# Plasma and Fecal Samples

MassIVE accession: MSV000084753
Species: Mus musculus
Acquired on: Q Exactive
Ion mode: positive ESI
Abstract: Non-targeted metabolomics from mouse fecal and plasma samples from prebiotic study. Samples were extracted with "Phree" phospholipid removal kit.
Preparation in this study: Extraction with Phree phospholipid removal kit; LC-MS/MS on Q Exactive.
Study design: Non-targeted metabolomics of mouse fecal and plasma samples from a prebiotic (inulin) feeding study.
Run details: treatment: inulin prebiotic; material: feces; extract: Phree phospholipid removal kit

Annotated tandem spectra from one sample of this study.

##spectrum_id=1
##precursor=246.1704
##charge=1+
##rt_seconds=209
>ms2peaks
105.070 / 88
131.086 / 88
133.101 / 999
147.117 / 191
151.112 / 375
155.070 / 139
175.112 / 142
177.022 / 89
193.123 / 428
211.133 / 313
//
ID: Likely formula C12H20O4 ([M+NH4]+, ion C12H24NO4+). Estimated probability 0.99.
Peak assignments: m/z 211.133 C12H19O3+ loss of H2O + NH3 | m/z 193.123 C12H17O2+ loss of 2 H2O + NH3 | m/z 175.112 C12H15O+ loss of H9NO3 | m/z 151.112 C10H15O+ loss of C2H9NO3 | m/z 147.117 C11H15+ loss of CH9NO4 | m/z 133.101 C10H13+ | m/z 131.086 C10H11+ | m/z 105.070 C8H9+
Possible structures for C12H20O4 [M+NH4]+ (probability): 11-hydroxy-9,10-dihydrojasmonic acid, CC(O)CCCC1C(=O)CCC1CC(=O)O (0.19) | 12-hydroxy-9,10-dihydrojasmonic acid, O=C(O)CC1CCC(=O)C1CCCCCO (0.03) | not listed (0.78)

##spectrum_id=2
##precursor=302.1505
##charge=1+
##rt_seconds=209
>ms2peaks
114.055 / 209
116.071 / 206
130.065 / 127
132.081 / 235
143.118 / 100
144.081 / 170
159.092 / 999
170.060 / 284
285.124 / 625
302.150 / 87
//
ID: C16H19N3O3, [M+H]+: trp-pro or an isomer (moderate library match). NC(Cc1c[nH]c2ccccc12)C(=O)N1CCCC1C(=O)O.
Peak assignments: m/z 302.150 C16H20N3O3+ (precursor) | m/z 285.124 C16H17N2O3+ loss of NH3 | m/z 170.060 C11H8NO+ | m/z 159.092 C10H11N2+ | m/z 144.081 C10H10N+ | m/z 132.081 C9H10N+

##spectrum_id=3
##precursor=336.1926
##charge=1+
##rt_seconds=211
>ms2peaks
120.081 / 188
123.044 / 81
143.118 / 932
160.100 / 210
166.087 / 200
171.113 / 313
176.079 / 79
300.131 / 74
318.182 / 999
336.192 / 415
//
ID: Likely formula C17H25N3O4 ([M+H]+, ion C17H26N3O4+). Estimated probability 0.78.
Peak assignments: m/z 336.192 C17H26N3O4+ (precursor) | m/z 318.182 C17H24N3O3+ loss of H2O | m/z 171.113 C8H15N2O2+ | m/z 166.087 C9H12NO2+ | m/z 160.100 C10H12N2+• | m/z 143.118 C7H15N2O+ | m/z 123.044 C7H7O2+ | m/z 120.081 C8H10N+
Possible structures for C17H25N3O4 [M+H]+ (probability): Gly-Leu-Phe, CC(C)CC(NC(=O)CN)C(=O)NC(Cc1ccccc1)C(=O)O (0.13) | CC(C)CC(N)C(=O)N(C(=O)CN)C(Cc1ccccc1)C(=O)O (0.04) | not listed (0.83)

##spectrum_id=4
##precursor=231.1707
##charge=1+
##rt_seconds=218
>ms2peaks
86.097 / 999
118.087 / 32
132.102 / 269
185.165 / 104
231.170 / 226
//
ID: Likely formula C11H22N2O3 ([M+H]+, ion C11H23N2O3+). Estimated probability 0.89.
Peak assignments: m/z 231.170 C11H23N2O3+ (precursor) | m/z 185.165 C10H21N2O+ loss of CH2O2 | m/z 132.102 C6H14NO2+ loss of C5H9NO | m/z 86.097 C5H12N+
Possible structures for C11H22N2O3 [M+H]+ (probability): 2-(3-isobutylureido)-3-methylpentanoic acid, CCC(C)C(NC(=O)NCC(C)C)C(=O)O (0.09) | 2-(butylcarbamoylamino)-3-methylpentanoic acid, CCCCNC(=O)NC(C(=O)O)C(C)CC (0.08) | CCCNC(C)C(=O)NC(C(=O)O)C(C)C (in silico) (0.03) | not listed (0.80)

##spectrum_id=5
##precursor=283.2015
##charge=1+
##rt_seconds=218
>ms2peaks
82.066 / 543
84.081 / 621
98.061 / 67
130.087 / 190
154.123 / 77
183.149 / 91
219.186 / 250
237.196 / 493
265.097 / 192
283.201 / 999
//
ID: The ion is C15H27N2O3+. Likely class: Carboxylic acids and derivatives. Estimated probability 0.96.
Peak assignments: m/z 283.201 C15H27N2O3+ (precursor) | m/z 237.196 C14H25N2O+ loss of CH2O2 | m/z 219.186 C14H23N2+ loss of CH2O2 + H2O | m/z 183.149 C10H19N2O+ | m/z 154.123 C9H16NO+ | m/z 130.087 C6H12NO2+ | m/z 98.061 C5H8NO+ | m/z 84.081 C5H10N+ | m/z 82.066 C5H8N+

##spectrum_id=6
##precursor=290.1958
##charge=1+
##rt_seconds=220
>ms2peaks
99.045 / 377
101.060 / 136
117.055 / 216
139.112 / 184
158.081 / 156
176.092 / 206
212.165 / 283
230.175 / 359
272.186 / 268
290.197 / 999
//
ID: Likely formula C14H27NO5 ([M+H]+, ion C14H28NO5+). Estimated probability 0.78.
Peak assignments: m/z 290.197 C14H28NO5+ (precursor) | m/z 272.186 C14H26NO4+ loss of H2O | m/z 230.175 C12H24NO3+ loss of C2H4O2 | m/z 212.165 C12H22NO2+ loss of C2H6O3 | m/z 176.092 C7H14NO4+ | m/z 158.081 C7H12NO3+ | m/z 139.112 C9H15O+ | m/z 117.055 C5H9O3+ | m/z 101.060 C5H9O2+ | m/z 99.045 C5H7O2+

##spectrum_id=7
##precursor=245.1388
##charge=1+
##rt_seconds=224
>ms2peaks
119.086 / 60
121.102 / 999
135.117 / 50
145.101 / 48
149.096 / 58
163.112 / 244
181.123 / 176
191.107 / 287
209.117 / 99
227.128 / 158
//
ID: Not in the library, but it fragments like Hydroxysebacic acid (O=C(O)CCCCCCC(O)CC(=O)O) offset by +26.0157 = +C2H2. So [M+H]+ of C12H20O5. The scaffold is a hypothesis.
Peak assignments: m/z 227.128 C12H19O4+ loss of H2O | m/z 209.117 C12H17O3+ loss of 2 H2O | m/z 191.107 C12H15O2+ loss of 3 H2O | m/z 181.123 C11H17O2+ loss of CH2O2 + H2O | m/z 163.112 C11H15O+ loss of CH6O4 | m/z 149.096 C10H13O+ loss of C2H8O4 | m/z 145.101 C11H13+ | m/z 135.117 C10H15+ | m/z 121.102 C9H13+ | m/z 119.086 C9H11+

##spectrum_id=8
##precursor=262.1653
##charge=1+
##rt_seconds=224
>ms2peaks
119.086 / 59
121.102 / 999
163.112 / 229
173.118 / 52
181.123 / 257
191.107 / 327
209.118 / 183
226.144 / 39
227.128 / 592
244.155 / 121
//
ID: The ion is C12H24NO5+. Estimated probability 1.00.
Peak assignments: m/z 244.155 C12H22NO4+ loss of H2O | m/z 227.128 C12H19O4+ loss of H2O + NH3 | m/z 209.118 C12H17O3+ loss of 2 H2O + NH3 | m/z 191.107 C12H15O2+ loss of H9NO3 | m/z 181.123 C11H17O2+ loss of CH7NO3 | m/z 173.118 C9H17O3+ loss of C3H7NO2 | m/z 163.112 C11H15O+ loss of CH9NO4 | m/z 121.102 C9H13+ | m/z 119.086 C9H11+

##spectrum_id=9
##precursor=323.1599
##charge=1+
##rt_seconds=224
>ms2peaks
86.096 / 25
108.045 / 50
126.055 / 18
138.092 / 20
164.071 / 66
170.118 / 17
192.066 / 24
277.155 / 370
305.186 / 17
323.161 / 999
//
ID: Likely formula C16H22N2O5 ([M+H]+, ion C16H23N2O5+). Estimated probability 0.75.
Peak assignments: m/z 323.161 C16H23N2O5+ (precursor) | m/z 277.155 C15H21N2O3+ loss of CH2O2 | m/z 192.066 C10H10NO3+ | m/z 170.118 C9H16NO2+ | m/z 164.071 C9H10NO2+ | m/z 138.092 C8H12NO+ | m/z 126.055 C6H8NO2+ | m/z 108.045 C6H6NO+ | m/z 86.096 C5H12N+

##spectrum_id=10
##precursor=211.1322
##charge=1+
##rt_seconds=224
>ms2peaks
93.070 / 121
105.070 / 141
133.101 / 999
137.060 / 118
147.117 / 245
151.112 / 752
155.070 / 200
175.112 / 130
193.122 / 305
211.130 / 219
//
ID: Jasmonic acid, C12H18O3, [M+H]+, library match (level 2). SMILES CCC=CCC1C(=O)CCC1CC(=O)O Isomers are not excluded.
Peak assignments: m/z 193.122 C12H17O2+ loss of H2O | m/z 175.112 C12H15O+ loss of 2 H2O | m/z 155.070 C8H11O3+ loss of C4H8 | m/z 151.112 C10H15O+ loss of C2H4O2 | m/z 147.117 C11H15+ loss of CH2O2 + H2O | m/z 137.060 C8H9O2+ loss of C4H10O | m/z 133.101 C10H13+ loss of C2H6O3 | m/z 105.070 C8H9+ | m/z 93.070 C7H9+

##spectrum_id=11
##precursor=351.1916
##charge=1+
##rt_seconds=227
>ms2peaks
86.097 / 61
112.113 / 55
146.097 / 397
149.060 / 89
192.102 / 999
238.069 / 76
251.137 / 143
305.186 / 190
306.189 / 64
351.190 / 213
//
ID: Likely formula C18H26N2O5 ([M+H]+, ion C18H27N2O5+). Likely class: Carboxylic acids and derivatives. Estimated probability 0.95.
Peak assignments: m/z 351.190 C18H27N2O5+ (precursor) | m/z 305.186 C17H25N2O3+ loss of CH2O2 | m/z 192.102 C11H14NO2+ | m/z 149.060 C9H9O2+ | m/z 146.097 C10H12N+ | m/z 112.113 C7H14N+ | m/z 86.097 C5H12N+
Possible structures for C18H26N2O5 [M+H]+ (probability): CC(C)CC(NC(=O)C(C)NC(Cc1ccccc1)C(=O)O)C(=O)O (in silico) (0.07) | CCC(C)C(NC(=O)C(C)NC(Cc1ccccc1)C(=O)O)C(=O)O (in silico) (0.06) | not listed (0.87)

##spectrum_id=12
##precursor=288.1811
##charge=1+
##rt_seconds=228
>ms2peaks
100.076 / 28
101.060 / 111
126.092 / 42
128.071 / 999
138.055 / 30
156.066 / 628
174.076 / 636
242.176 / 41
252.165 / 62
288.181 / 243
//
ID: Likely formula C14H25NO5 ([M+H]+, ion C14H26NO5+). Estimated probability 0.90.
Peak assignments: m/z 288.181 C14H26NO5+ (precursor) | m/z 242.176 C13H24NO3+ loss of CH2O2 | m/z 174.076 C7H12NO4+ | m/z 156.066 C7H10NO3+ | m/z 128.071 C6H10NO2+ | m/z 126.092 C7H12NO+ | m/z 101.060 C5H9O2+

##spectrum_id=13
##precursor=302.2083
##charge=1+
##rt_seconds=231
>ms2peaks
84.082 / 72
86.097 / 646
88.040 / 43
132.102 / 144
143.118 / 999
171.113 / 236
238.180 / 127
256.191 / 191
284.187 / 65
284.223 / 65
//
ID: Likely formula C14H27N3O4 ([M+H]+, ion C14H28N3O4+). Estimated probability 0.94.
Peak assignments: m/z 171.113 C8H15N2O2+ | m/z 143.118 C7H15N2O+ | m/z 132.102 C6H14NO2+ | m/z 88.040 C3H6NO2+ | m/z 86.097 C5H12N+ | m/z 84.082 C5H10N+
Possible structures for C14H27N3O4 [M+H]+ (probability): Gly-Ile-Ile, CCC(C)C(NC(=O)C(NC(=O)CN)C(C)CC)C(=O)O (0.26) | not listed (0.74)

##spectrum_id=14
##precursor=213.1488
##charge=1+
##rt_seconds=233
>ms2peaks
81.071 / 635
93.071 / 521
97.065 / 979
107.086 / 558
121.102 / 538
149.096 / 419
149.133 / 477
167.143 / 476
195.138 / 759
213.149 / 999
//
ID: Level 3: related to the [M+H-H2O]+ ion of Brassylic acid, O=C(O)CCCCCCCCCCCC(=O)O, with -CH2 (-14.0157 Da). Ion formula C12H21O3+. The formula is firmer than the structure.
Peak assignments: m/z 213.149 C12H21O3+ (precursor) | m/z 195.138 C12H19O2+ loss of H2O | m/z 167.143 C11H19O+ loss of CH2O2 | m/z 149.133 C11H17+ loss of CH2O2 + H2O | m/z 121.102 C9H13+ loss of C3H8O3 | m/z 107.086 C8H11+ | m/z 97.065 C6H9O+ | m/z 93.071 C7H9+ | m/z 81.071 C6H9+

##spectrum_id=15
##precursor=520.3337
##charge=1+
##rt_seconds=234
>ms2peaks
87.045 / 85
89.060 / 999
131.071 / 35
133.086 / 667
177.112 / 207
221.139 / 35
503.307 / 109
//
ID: [M+NH4]+ of undecaethylene glycol (C22H46O12); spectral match. OCCOCCOCCOCCOCCOCCOCCOCCOCCOCCOCCO.
Peak assignments: m/z 503.307 C22H47O12+ loss of NH3 | m/z 221.139 C10H21O5+ | m/z 177.112 C8H17O4+ | m/z 133.086 C6H13O3+ | m/z 131.071 C6H11O3+ | m/z 89.060 C4H9O2+ | m/z 87.045 C4H7O2+

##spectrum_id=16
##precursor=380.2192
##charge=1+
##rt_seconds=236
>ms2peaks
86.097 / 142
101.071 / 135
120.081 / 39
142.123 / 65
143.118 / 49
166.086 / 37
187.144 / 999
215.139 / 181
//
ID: Likely formula C19H29N3O5 ([M+H]+, ion C19H30N3O5+). Likely class: Polypeptides. Estimated probability 1.00.
Peak assignments: m/z 215.139 C10H19N2O3+ | m/z 187.144 C9H19N2O2+ | m/z 143.118 C7H15N2O+ | m/z 142.123 C8H16NO+ | m/z 101.071 C4H9N2O+ | m/z 86.097 C5H12N+
Possible structures for C19H29N3O5 [M+H]+ (probability): Thr-Ile-Phe, CCC(C)C(NC(=O)C(N)C(C)O)C(=O)NC(Cc1ccccc1)C(=O)O (0.44) | Thr-Leu-Phe, CC(C)CC(NC(=O)C(N)C(C)O)C(=O)NC(Cc1ccccc1)C(=O)O (0.07) | not listed (0.49)

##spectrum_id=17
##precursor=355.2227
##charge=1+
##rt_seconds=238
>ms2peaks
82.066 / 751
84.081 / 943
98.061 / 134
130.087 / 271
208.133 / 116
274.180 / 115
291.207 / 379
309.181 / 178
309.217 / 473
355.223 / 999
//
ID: The ion is C18H31N2O5+. This ion alone may not settle the call. Estimated probability 0.91.
Peak assignments: m/z 355.223 C18H31N2O5+ (precursor) | m/z 309.217 C17H29N2O3+ loss of CH2O2 | m/z 309.181 C16H25N2O4+ loss of C2H6O | m/z 291.207 C17H27N2O2+ loss of CH2O2 + H2O | m/z 274.180 C17H24NO2+ loss of CH7NO3 | m/z 208.133 C12H18NO2+ | m/z 130.087 C6H12NO2+ | m/z 98.061 C5H8NO+ | m/z 84.081 C5H10N+ | m/z 82.066 C5H8N+

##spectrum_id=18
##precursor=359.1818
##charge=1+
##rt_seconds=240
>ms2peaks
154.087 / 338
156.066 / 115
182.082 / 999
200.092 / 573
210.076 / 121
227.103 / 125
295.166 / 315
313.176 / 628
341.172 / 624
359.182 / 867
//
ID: Likely formula C16H26N2O7 ([M+H]+, ion C16H27N2O7+). Estimated probability 0.96.
Peak assignments: m/z 359.182 C16H27N2O7+ (precursor) | m/z 341.172 C16H25N2O6+ loss of H2O | m/z 313.176 C15H25N2O5+ loss of CH2O2 | m/z 295.166 C15H23N2O4+ loss of CH2O2 + H2O | m/z 227.103 C10H15N2O4+ | m/z 210.076 C10H12NO4+ | m/z 200.092 C9H14NO4+ | m/z 182.082 C9H12NO3+ | m/z 156.066 C7H10NO3+ | m/z 154.087 C8H12NO2+

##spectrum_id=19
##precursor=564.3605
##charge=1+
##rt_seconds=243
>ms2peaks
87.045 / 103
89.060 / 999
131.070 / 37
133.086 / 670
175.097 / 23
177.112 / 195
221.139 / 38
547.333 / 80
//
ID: Neutral formula C24H50O13 ([M+NH4]+); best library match dodecaethylene glycol, SMILES OCCOCCOCCOCCOCCOCCOCCOCCOCCOCCOCCOCCO.
Peak assignments: m/z 547.333 C24H51O13+ loss of NH3 | m/z 221.139 C10H21O5+ | m/z 177.112 C8H17O4+ | m/z 175.097 C8H15O4+ | m/z 133.086 C6H13O3+ | m/z 131.070 C6H11O3+ | m/z 89.060 C4H9O2+ | m/z 87.045 C4H7O2+

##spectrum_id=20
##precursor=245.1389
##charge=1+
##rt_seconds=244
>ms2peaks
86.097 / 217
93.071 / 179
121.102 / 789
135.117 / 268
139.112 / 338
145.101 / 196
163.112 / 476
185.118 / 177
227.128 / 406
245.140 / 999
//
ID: Precursor ion composition C12H21O5+; no structure assigned.
Peak assignments: m/z 245.140 C12H21O5+ (precursor) | m/z 227.128 C12H19O4+ loss of H2O | m/z 185.118 C10H17O3+ loss of C2H4O2 | m/z 163.112 C11H15O+ loss of CH6O4 | m/z 145.101 C11H13+ | m/z 139.112 C9H15O+ | m/z 135.117 C10H15+ | m/z 121.102 C9H13+ | m/z 93.071 C7H9+
